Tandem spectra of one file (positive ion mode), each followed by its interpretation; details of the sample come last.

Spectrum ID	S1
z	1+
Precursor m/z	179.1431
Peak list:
{57.0706, 5} "C4H9+" / {59.0499, 6} "C3H7O+" /
{81.0704, 7} "C6H9+ (loss of C6H10O)" / {93.0704, 3} /
{95.0498, 5} "C6H7O+ (loss of C6H12)" / {95.0861, 52} "C7H11+ (loss of C5H8O)" /
{107.0858, 11} "C8H11+ (loss of C4H8O)" / {109.1017, 5} "C8H13+ (loss of C4H6O)" /
{119.0857, 7} "C9H11+ (loss of C3H8O)" / {121.1015, 22} "C9H13+ (loss of C3H6O)" /
{123.0806, 12} "C8H11O+ (loss of C4H8)" / {128.9509, 8} /
{133.1006, 3} / {135.1170, 16} "C10H15+ (loss of C2H4O)" /
{137.0963, 100} "C9H13O+ (loss of C3H6)" / {137.1326, 66} "C10H17+ (loss of C2H2O)" /
{155.9751, 9} / {179.1431, 89} "C12H19O+ precursor"
Interpretation: Likely formula C12H18O ([M+H]+, ion C12H19O+). tR 9.2 min.

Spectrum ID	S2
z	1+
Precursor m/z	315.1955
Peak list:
{107.0858, 1} / {131.0857, 3} "C10H11+" /
{145.0649, 4} "C10H9O+" / {147.0805, 5} "C10H11O+" /
{147.1167, 1} / {157.0649, 2} /
{171.0805, 5} "C12H11O+" / {173.0964, 2} "C12H13O+" /
{187.1118, 100} "C13H15O+" / {199.1119, 10} "C14H15O+" /
{209.1328, 3} "C16H17+" / {213.1275, 8} "C15H17O+" /
{227.1432, 7} "C16H19O+ (loss of C4H8O2)" / {251.1793, 2} "C19H23+ (loss of CH2O2 + H2O)" /
{269.1899, 6} / {315.1956, 28} "C20H27O3+ precursor"
Interpretation: [M+H]+, C20H26O3, CC(C)c1ccc2c(c1)C(=O)CC1C(C)(C(=O)O)CCCC21C, 1,4a-dimethyl-9-oxo-7-propan-2-yl-3,4,10,10a-tetrahydro-2H-phenanthrene-1-carboxylic acid [level 2]. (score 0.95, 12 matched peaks). tR 9.8 min.

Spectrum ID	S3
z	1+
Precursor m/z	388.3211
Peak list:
{55.0549, 6} "C4H7+" / {57.0704, 6} "C4H9+" /
{69.0703, 13} "C5H9+" / {83.0859, 11} "C6H11+" /
{89.0597, 7} / {97.1012, 7} "C7H13+" /
{123.0445, 7} "C7H7O2+" / {131.0498, 16} "C9H7O+" /
{137.0597, 14} "C8H9O2+" / {145.0647, 11} "C10H9O+" /
{149.0597, 100} "C9H9O2+" / {151.0752, 7} "C9H11O2+" /
{161.0593, 10} "C10H9O2+" / {163.0755, 34} "C10H11O2+" /
{175.0752, 10} "C11H11O2+" / {221.0908, 8} /
{371.2923, 9} / {388.3213, 53} "C25H42NO2+ precursor"
Interpretation: The ion is C25H42NO2+. tR 9.0 min.

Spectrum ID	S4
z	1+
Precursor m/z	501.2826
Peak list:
{55.0659, 5} / {57.0313, 7} /
{57.0342, 54} "C3H5O+" / {61.0292, 11} "C2H5O2+" /
{74.0969, 6} / {98.9844, 13} "H4O4P+" /
{117.0549, 100} "C5H9O3+" / {155.0100, 16} "C3H8O5P+" /
{178.0490, 5} / {224.9979, 7} /
{329.2659, 9} / {345.3232, 6}
Interpretation: Likely formula C22H45O10P ([M+H]+, ion C22H46O10P+). Likely class: Glycerophospholipids. This ion alone may not settle the call. tR 9.8 min.

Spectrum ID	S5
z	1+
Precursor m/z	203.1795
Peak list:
{67.0546, 8} "C5H7+" / {79.0547, 12} "C6H7+" /
{81.0703, 18} "C6H9+" / {91.0546, 19} "C7H7+" /
{93.0704, 14} "C7H9+" / {95.0861, 20} "C7H11+" /
{105.0703, 18} "C8H9+ (loss of C7H14)" / {107.0857, 15} "C8H11+ (loss of C7H12)" /
{109.1015, 17} "C8H13+ (loss of C7H10)" / {119.0857, 24} "C9H11+ (loss of C6H12)" /
{121.1012, 28} "C9H13+ (loss of C6H10)" / {133.1012, 34} "C10H13+ (loss of C5H10)" /
{135.1171, 9} "C10H15+ (loss of C5H8)" / {147.0803, 7} /
{147.1167, 30} "C11H15+ (loss of C4H8)" / {161.1322, 22} "C12H17+ (loss of C3H6)" /
{175.1481, 6} "C13H19+ (loss of C2H4)" / {203.1791, 100} "C15H23+ precursor"
Interpretation: The ion is C15H23+. tR 8.8 min.

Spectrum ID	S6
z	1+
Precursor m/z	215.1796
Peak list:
{67.0550, 6} "C5H7+" / {74.0971, 17} /
{91.0551, 8} "C7H7+" / {93.0702, 6} "C7H9+" /
{95.0860, 8} "C7H11+" / {105.0704, 6} "C8H9+" /
{113.9642, 7} / {117.0701, 8} "C9H9+ (loss of C7H14)" /
{119.0860, 10} "C9H11+ (loss of C7H12)" / {131.0852, 19} "C10H11+ (loss of C6H12)" /
{133.1012, 13} "C10H13+ (loss of C6H10)" / {136.9535, 8} /
{145.1011, 22} "C11H13+ (loss of C5H10)" / {147.1170, 7} "C11H15+ (loss of C5H8)" /
{159.1162, 20} / {173.1330, 23} "C13H17+ (loss of C3H6)" /
{187.1484, 9} "C14H19+ (loss of C2H4)" / {215.1796, 100} "C16H23+ precursor"
Interpretation: The ion is C16H23+. tR 9.1 min.

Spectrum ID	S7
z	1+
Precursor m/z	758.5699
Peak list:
{60.0814, 3} / {67.0548, 1} /
{79.0548, 1} / {81.0701, 1} /
{86.0969, 17} "C5H12N+" / {91.0547, 2} /
{104.1074, 2} / {105.0699, 1} /
{119.0858, 1} / {125.0001, 8} "C2H6O4P+" /
{184.0734, 100} "C5H15NO4P+" / {217.1586, 6} "C15H21O+" /
{303.3211, 2} / {332.1838, 1} /
{605.4243, 14}
Interpretation: PC 34:2, C42H80NO8P, [M+H]+; phosphatidylcholine by its class-specific fragments. tR 9.9 min.

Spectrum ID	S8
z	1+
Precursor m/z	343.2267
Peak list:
{69.0705, 12} "C5H9+" / {73.0654, 16} "C4H9O+" /
{95.0859, 16} "C7H11+" / {115.0757, 17} "C6H11O2+" /
{143.0855, 12} "C11H11+" / {155.0854, 14} "C12H11+" /
{169.1012, 100} "C13H13+" / {177.1274, 37} "C12H17O+" /
{183.1166, 21} "C14H15+" / {197.1327, 11} "C15H17+" /
{201.1280, 14} "C14H17O+" / {203.1440, 10} "C14H19O+" /
{223.1480, 21} "C17H19+" / {225.1638, 74} "C17H21+" /
{241.1588, 22} "C17H21O+" / {279.2107, 25} /
{297.2211, 99} / {325.2161, 17}
Interpretation: The ion is C22H31O3+. tR 9.6 min.

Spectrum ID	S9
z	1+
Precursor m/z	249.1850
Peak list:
{67.0549, 23} "C5H7+" / {79.0548, 26} "C6H7+" /
{81.0705, 24} "C6H9+" / {91.0546, 21} "C7H7+" /
{93.0704, 50} "C7H9+" / {95.0860, 41} "C7H11+" /
{105.0702, 31} "C8H9+" / {107.0861, 42} "C8H11+" /
{109.1016, 31} "C8H13+" / {119.0857, 40} "C9H11+" /
{121.1014, 49} "C9H13+" / {133.1015, 55} "C10H13+" /
{135.1168, 43} "C10H15+" / {147.1170, 41} "C11H15+" /
{189.1637, 100} "C14H21+ (loss of C2H4O2)" / {213.1634, 28} /
{231.1746, 33} "C16H23O+ (loss of H2O)" / {249.1846, 98} "C16H25O2+ precursor"
Interpretation: The ion is C16H25O2+. tR 8.8 min.

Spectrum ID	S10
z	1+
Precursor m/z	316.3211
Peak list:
{57.0707, 15} "C4H9+" / {70.0658, 12} /
{71.0863, 10} "C5H11+" / {81.8796, 4} /
{85.1016, 8} "C6H13+" / {88.0765, 24} /
{106.0866, 44} / {213.7861, 4} /
{283.9428, 4} / {316.3210, 100} "C19H42NO2+ precursor"
Interpretation: The ion is C19H42NO2+. tR 8.5 min.

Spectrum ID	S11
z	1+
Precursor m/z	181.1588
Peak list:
{57.0705, 6} "C4H9+" / {67.0549, 6} "C5H7+" /
{69.0704, 9} "C5H9+" / {81.0703, 6} "C6H9+" /
{83.0498, 6} "C5H7O+ (loss of C7H14)" / {93.0700, 7} "C7H9+ (loss of C5H12O)" /
{97.0652, 95} "C6H9O+ (loss of C6H12)" / {97.1014, 9} "C7H13+ (loss of C5H8O)" /
{107.0855, 9} "C8H11+ (loss of C4H10O)" / {111.0805, 35} "C7H11O+ (loss of C5H10)" /
{111.9683, 5} / {116.9724, 58} /
{121.1012, 8} "C9H13+ (loss of C3H8O)" / {125.0961, 10} "C8H13O+ (loss of C4H8)" /
{139.9882, 23} / {148.9619, 7} /
{163.1482, 5} "C12H19+ (loss of H2O)" / {181.1589, 100} "C12H21O+ precursor"
Interpretation: The ion is C12H21O+. Likely class: Organooxygen compounds. tR 9.0 min.

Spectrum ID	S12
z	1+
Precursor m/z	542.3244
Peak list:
{60.0815, 13} "C3H10N+" / {86.0969, 36} "C5H12N+" /
{89.0601, 4} / {104.1074, 81} "C5H14NO+" /
{125.0001, 12} "C2H6O4P+" / {130.9368, 2} /
{133.0853, 3} / {184.0734, 100} "C5H15NO4P+" /
{229.2809, 2} / {279.0895, 2} /
{310.6612, 2} / {453.4132, 2} /
{524.3130, 4} / {542.3220, 4} "C28H49NO7P+ precursor"
Interpretation: Fragments are those of a lysophosphatidylcholine. Mass fits LPC 20:5, C28H48NO7P, as [M+H]+. tR 9.3 min.

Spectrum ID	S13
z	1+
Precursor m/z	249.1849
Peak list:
{71.0498, 17} "C4H7O+" / {81.0703, 2} "C6H9+" /
{93.0703, 3} "C7H9+" / {119.0854, 2} "C9H11+" /
{121.1014, 26} "C9H13+" / {123.1169, 2} "C9H15+" /
{133.1012, 2} "C10H13+" / {135.1171, 7} "C10H15+" /
{147.1167, 3} "C11H15+" / {149.0963, 3} "C10H13O+" /
{151.1481, 2} "C11H19+ (loss of C5H6O2)" / {161.1320, 2} /
{163.1116, 7} "C11H15O+ (loss of C5H10O)" / {179.1430, 39} "C12H19O+ (loss of C4H6O)" /
{189.1270, 2} / {203.1790, 2} /
{231.1741, 11} / {249.1848, 100} "C16H25O2+ precursor"
Interpretation: Likely formula C16H24O2 ([M+H]+, ion C16H25O2+). tR 9.5 min.

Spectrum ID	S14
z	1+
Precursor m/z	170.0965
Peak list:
{55.9351, 1} / {88.9689, 1} /
{92.0500, 12} "C6H6N+ (loss of C6H6)" / {93.0578, 13} "C6H7N+•" /
{114.1277, 1} / {128.9509, 9} /
{146.9613, 6} / {146.9819, 1} /
{153.0699, 1} "C12H9+ (loss of NH3)" / {170.0964, 100} "C12H12N+ precursor"
Interpretation: The ion is C12H12N+. tR 9.5 min.

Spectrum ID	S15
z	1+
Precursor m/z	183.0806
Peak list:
{56.9429, 4} / {57.0707, 2} /
{71.0502, 2} / {72.9378, 9} /
{90.9483, 2} / {95.0500, 2} /
{95.0863, 2} / {97.9692, 4} /
{105.0338, 100} "C7H5O+ benzoyl" / {113.9639, 28} /
{118.9671, 8} / {131.9746, 15} /
{141.9588, 4} / {154.9901, 2} /
{155.9745, 4} / {159.9694, 6} /
{183.0801, 14} "C13H11O+ precursor"
Interpretation: [M+H]+ of C13H10O: Benzophenone, O=C(c1ccccc1)c1ccccc1. Likely class: Benzene and substituted derivatives. tR 9.1 min.
Candidates for C13H10O [M+H]+, with the chance of each: Benzophenone, O=C(c1ccccc1)c1ccccc1 (0.93); not listed (0.07)

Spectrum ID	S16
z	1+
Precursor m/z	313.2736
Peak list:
{55.0549, 9} "C4H7+" / {57.0342, 33} "C3H5O+" /
{57.0706, 100} "C4H9+" / {67.0549, 15} "C5H7+" /
{69.0705, 22} "C5H9+" / {71.0862, 82} "C5H11+" /
{81.0705, 27} "C6H9+" / {83.0861, 24} "C6H11+" /
{85.1017, 42} "C6H13+" / {95.0860, 41} "C7H11+" /
{97.1016, 10} "C7H13+" / {109.1013, 20} "C8H13+" /
{147.1169, 14} "C11H15+" / {169.1011, 9} /
{211.1483, 17} / {225.1642, 9} /
{267.2109, 17} / {313.2735, 60} "C19H37O3+ precursor"
Interpretation: The ion is C19H37O3+. Likely class: Glycerolipids. tR 9.7 min.

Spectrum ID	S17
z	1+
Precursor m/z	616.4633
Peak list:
{53.0407, 4} / {57.0706, 29} "C4H9+" /
{71.0862, 24} "C5H11+" / {73.0653, 10} "C4H9O+" /
{83.0858, 8} "C6H11+" / {85.1015, 27} "C6H13+" /
{87.0442, 5} "C4H7O2+" / {89.0602, 100} "C4H9O2+" /
{117.0906, 5} "C6H13O2+" / {133.0860, 35} "C6H13O3+" /
{177.1122, 5} "C8H17O4+" / {570.1168, 5}
Interpretation: Likely formula C30H62O11 ([M+NH4]+, ion C30H66NO11+). tR 9.9 min.
Candidates for C30H62O11 [M+NH4]+, with the chance of each: CCCCCCCCCCOCCOCCOCCOCCOCCOCCOCCOCCOCCOCCO (0.46); not listed (0.54)

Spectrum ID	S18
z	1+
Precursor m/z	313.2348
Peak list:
{50.0518, 4} / {55.0551, 5} "C4H7+" /
{57.0341, 13} "C3H5O+" / {57.0706, 45} "C4H9+" /
{67.0549, 7} "C5H7+" / {69.0706, 5} "C5H9+" /
{71.0861, 28} "C5H11+" / {81.0705, 15} "C6H9+" /
{83.0861, 10} "C6H11+" / {85.1018, 16} "C6H13+" /
{89.9080, 6} / {95.0860, 20} "C7H11+" /
{211.1473, 6} / {223.7703, 5} /
{225.1641, 7} / {288.2631, 6} /
{303.3250, 7} / {313.2345, 100} "C16H34NaO4+ precursor"
Interpretation: Likely formula C16H34O4 ([M+Na]+, ion C16H34NaO4+). This ion alone may not settle the call. tR 10.0 min.

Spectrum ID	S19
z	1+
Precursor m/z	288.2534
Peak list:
{70.0657, 11} "C4H8N+" / {71.0861, 4} "C5H11+" /
{85.1015, 2} "C6H13+" / {88.0762, 64} "C4H10NO+" /
{95.0861, 4} "C7H11+" / {106.0866, 100} "C4H12NO2+" /
{109.1018, 3} "C8H13+" / {224.2822, 4} /
{227.2005, 20} "C14H27O2+ (loss of C2H7NO)" / {288.2554, 5} "C16H34NO3+ precursor"
Interpretation: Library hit: Lauryl diethanolamide; C16H33NO3; [M+H]+; C(CCCCC)CCCCCC(=O)N(CCO)CCO. The spectrum does not place double bonds or branches. (Fatty Acyls). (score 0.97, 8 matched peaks). tR 9.2 min.

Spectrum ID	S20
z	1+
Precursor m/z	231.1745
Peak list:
{91.0547, 10} "C7H7+" / {95.0861, 6} "C7H11+" /
{105.0704, 15} "C8H9+" / {119.0859, 10} "C9H11+" /
{129.0700, 9} "C10H9+" / {131.0857, 9} "C10H11+" /
{133.1013, 12} "C10H13+ (loss of C6H10O)" / {143.0857, 8} "C11H11+ (loss of C5H12O)" /
{145.1016, 8} "C11H13+ (loss of C5H10O)" / {147.0805, 32} "C10H11O+ (loss of C6H12)" /
{147.1169, 15} "C11H15+ (loss of C5H8O)" / {157.1012, 13} "C12H13+ (loss of C4H10O)" /
{161.0963, 6} "C11H13O+ (loss of C5H10)" / {171.1170, 17} "C13H15+ (loss of C3H8O)" /
{185.1324, 5} "C14H17+ (loss of C2H6O)" / {187.1481, 11} "C14H19+ (loss of C2H4O)" /
{213.1639, 33} "C16H21+ (loss of H2O)" / {231.1744, 100} "C16H23O+ precursor"
Interpretation: The ion is C16H23O+. tR 8.7 min.

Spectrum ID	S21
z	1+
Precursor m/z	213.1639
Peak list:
{67.0549, 2} "C5H7+" / {81.0704, 2} "C6H9+" /
{91.0547, 3} "C7H7+" / {93.0703, 3} "C7H9+" /
{95.0860, 2} "C7H11+" / {105.0704, 3} "C8H9+" /
{117.0704, 4} "C9H9+ (loss of C7H12)" / {119.0859, 4} "C9H11+ (loss of C7H10)" /
{129.0702, 14} "C10H9+ (loss of C6H12)" / {131.0857, 7} "C10H11+ (loss of C6H10)" /
{133.1013, 5} "C10H13+ (loss of C6H8)" / {143.0857, 22} "C11H11+ (loss of C5H10)" /
{145.1014, 9} "C11H13+ (loss of C5H8)" / {157.1013, 27} "C12H13+ (loss of C4H8)" /
{159.1166, 3} "C12H15+ (loss of C4H6)" / {171.1169, 43} "C13H15+ (loss of C3H6)" /
{185.1328, 10} "C14H17+ (loss of C2H4)" / {213.1639, 100} "C16H21+ precursor"
Interpretation: The ion is C16H21+. tR 8.8 min.

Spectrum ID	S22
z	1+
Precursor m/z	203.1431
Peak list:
{69.0705, 58} "C5H9+" / {95.0496, 35} "C6H7O+" /
{95.0859, 14} "C7H11+" / {97.0653, 19} "C6H9O+" /
{105.0702, 26} "C8H9+ (loss of C6H10O)" / {107.0858, 21} "C8H11+ (loss of C6H8O)" /
{119.0858, 31} "C9H11+ (loss of C5H8O)" / {131.0856, 16} "C10H11+ (loss of C4H8O)" /
{133.1014, 20} "C10H13+ (loss of C4H6O)" / {143.0856, 24} "C11H11+ (loss of C3H8O)" /
{145.1012, 29} "C11H13+ (loss of C3H6O)" / {157.1011, 51} "C12H13+ (loss of C2H6O)" /
{159.1168, 39} "C12H15+ (loss of C2H4O)" / {161.0962, 14} "C11H13O+ (loss of C3H6)" /
{170.1091, 19} "C13H14+•" / {175.1482, 13} "C13H19+ (loss of CO)" /
{185.1325, 34} "C14H17+ (loss of H2O)" / {203.1432, 100} "C14H19O+ precursor"
Interpretation: The ion is C14H19O+. tR 9.6 min.

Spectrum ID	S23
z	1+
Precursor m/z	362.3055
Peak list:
{74.0969, 6} "C4H12N+" / {122.1237, 4} /
{123.0441, 7} "C7H7O2+" / {131.0491, 10} "C9H7O+" /
{145.0646, 8} "C10H9O+" / {149.0597, 100} "C9H9O2+" /
{151.0756, 45} "C9H11O2+" / {159.0805, 11} "C11H11O+" /
{163.0755, 52} "C10H11O2+" / {177.0912, 16} "C11H13O2+" /
{345.2774, 13} / {362.3050, 35} "C23H40NO2+ precursor"
Interpretation: The ion is C23H40NO2+. Likely class: Carboxylic acids and derivatives. tR 8.7 min.

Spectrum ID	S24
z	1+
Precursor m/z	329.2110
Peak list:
{59.0497, 2} / {95.0858, 1} /
{107.0859, 31} "C8H11+" / {147.0802, 1} /
{147.1166, 2} / {149.0961, 2} /
{163.0754, 100} "C10H11O2+" / {163.1082, 1} /
{165.1275, 15} "C11H17O+" / {175.1122, 1} /
{187.1117, 5} "C13H15O+" / {211.1116, 2} /
{251.1425, 1} / {253.1589, 9} "C18H21O+ (loss of C3H8O2)" /
{283.2052, 2} / {293.1913, 1} /
{311.2002, 4} / {329.2105, 9} "C21H29O3+ precursor"
Interpretation: The ion is C21H29O3+. tR 9.6 min.

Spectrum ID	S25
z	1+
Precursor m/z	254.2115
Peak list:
{55.0549, 13} "C4H7+" / {67.0549, 57} "C5H7+" /
{69.0704, 17} "C5H9+" / {79.0545, 13} "C6H7+" /
{81.0705, 64} "C6H9+" / {83.0859, 15} "C6H11+" /
{90.9771, 7} / {93.0702, 20} "C7H9+" /
{95.0859, 100} "C7H11+" / {97.1015, 9} "C7H13+" /
{107.0857, 11} "C8H11+" / {109.1015, 63} "C8H13+" /
{121.1016, 24} "C9H13+" / {123.1174, 12} "C9H15+" /
{135.1174, 25} "C10H15+" / {219.1683, 14} /
{237.1839, 9} / {248.9025, 7}
Interpretation: The ion is C15H28NO2+. tR 8.7 min.

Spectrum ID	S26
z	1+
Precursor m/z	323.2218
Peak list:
{81.0704, 20} "C6H9+" / {91.0547, 24} "C7H7+" /
{93.0703, 28} "C7H9+" / {95.0860, 25} "C7H11+" /
{105.0702, 28} "C8H9+" / {107.0859, 21} "C8H11+" /
{119.0858, 37} "C9H11+" / {121.1015, 26} "C9H13+" /
{133.1013, 53} "C10H13+" / {145.1011, 22} "C11H13+" /
{147.1168, 62} "C11H15+" / {157.1011, 28} "C12H13+" /
{171.1168, 44} "C13H15+" / {187.1482, 21} "C14H19+" /
{189.1637, 100} "C14H21+" / {203.1791, 39} /
{213.1639, 88} "C16H21+" / {231.1744, 91} "C16H23O+ (loss of C3H8O3)"
Interpretation: The ion is C19H31O4+. tR 8.7 min.

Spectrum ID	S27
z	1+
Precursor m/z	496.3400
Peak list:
{52.9869, 3} / {57.0705, 5} "C4H9+" /
{60.0816, 7} "C3H10N+" / {74.0973, 7} "C4H12N+" /
{86.0970, 25} "C5H12N+" / {89.0602, 5} /
{104.1074, 79} "C5H14NO+" / {125.0005, 10} "C2H6O4P+" /
{184.0736, 100} "C5H15NO4P+"
Interpretation: Lipid: LPC 16:0 (C24H50NO7P, [M+H]+). tR 9.8 min.

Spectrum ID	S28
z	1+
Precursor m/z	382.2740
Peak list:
{67.0548, 20} "C5H7+" / {79.0548, 19} "C6H7+" /
{81.0705, 20} "C6H9+" / {91.0548, 14} "C7H7+" /
{93.0703, 28} "C7H9+" / {95.0860, 18} "C7H11+" /
{105.0703, 14} "C8H9+" / {107.0859, 12} "C8H11+" /
{119.0858, 8} "C9H11+" / {123.0442, 9} "C7H7O2+" /
{131.0493, 10} "C9H7O+" / {137.0598, 21} "C8H9O2+" /
{149.0599, 37} "C9H9O2+" / {161.0600, 19} "C10H9O2+" /
{163.0755, 11} "C10H11O2+" / {173.0600, 10} "C11H9O2+" /
{175.0759, 13} "C11H11O2+" / {382.2739, 100} "C25H36NO2+ precursor"
Interpretation: Best ion formula, uncertain: C25H36NO2+. tR 8.0 min.

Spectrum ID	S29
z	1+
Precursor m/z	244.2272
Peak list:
{50.0249, 3} / {57.0705, 14} "C4H9+" /
{62.0607, 100} "C2H8NO+" / {71.0859, 4} "C5H11+" /
{85.1014, 4} / {95.0858, 5} "C7H11+" /
{101.0456, 4} / {109.1015, 4} "C8H13+" /
{111.0409, 4} / {178.0910, 4} /
{183.1753, 4} "C12H23O+ (loss of C2H7NO)" / {226.2164, 6} "C14H28NO+ (loss of H2O)" /
{227.2005, 14} "C14H27O2+ (loss of NH3)" / {244.2280, 5} "C14H30NO2+ precursor"
Interpretation: Neutral formula C14H29NO2 ([M+H]+); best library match N-lauroylethanolamine, SMILES CCCCCCCCCCCC(=O)NCCO. Lipid shorthand: NAE 12:0. Chain, branch and double-bond positions are not determined. (Organonitrogen compounds). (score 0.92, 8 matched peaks). tR 9.4 min.

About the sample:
Sample origin: Ulva
Acquired on: Q Exactive HF
Preparation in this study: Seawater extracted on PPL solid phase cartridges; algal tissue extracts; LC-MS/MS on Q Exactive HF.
Material: algal tissue extract
Setting: kelp forest site 2
Dataset: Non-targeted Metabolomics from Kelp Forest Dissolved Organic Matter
